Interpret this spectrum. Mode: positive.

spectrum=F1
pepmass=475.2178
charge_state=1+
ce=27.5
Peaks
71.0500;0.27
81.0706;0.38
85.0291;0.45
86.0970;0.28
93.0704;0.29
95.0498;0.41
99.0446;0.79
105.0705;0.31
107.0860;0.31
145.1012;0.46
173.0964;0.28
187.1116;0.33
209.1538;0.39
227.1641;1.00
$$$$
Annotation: C22H35O11+ fits the precursor and fragments; [M+H]+ of C22H34O11. Structure not assigned.
Peak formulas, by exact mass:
m/z 71.0500 C4H7O+
m/z 81.0706 C6H9+
m/z 85.0291 C4H5O2+
m/z 93.0704 C7H9+
m/z 95.0498 C6H7O+
m/z 99.0446 C5H7O2+
m/z 105.0705 C8H9+
m/z 107.0860 C8H11+
m/z 145.1012 C11H13+
m/z 173.0964 C12H13O+
m/z 187.1116 C13H15O+
m/z 209.1538 C13H21O2+
m/z 227.1641 C13H23O3+

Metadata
Organism listed for the study: Calystegia hederacea
Mass spectrometer: Q Exactive
Data set: Reference metabolome of Calystegia hederacea, several tissues, redundant spectra removed
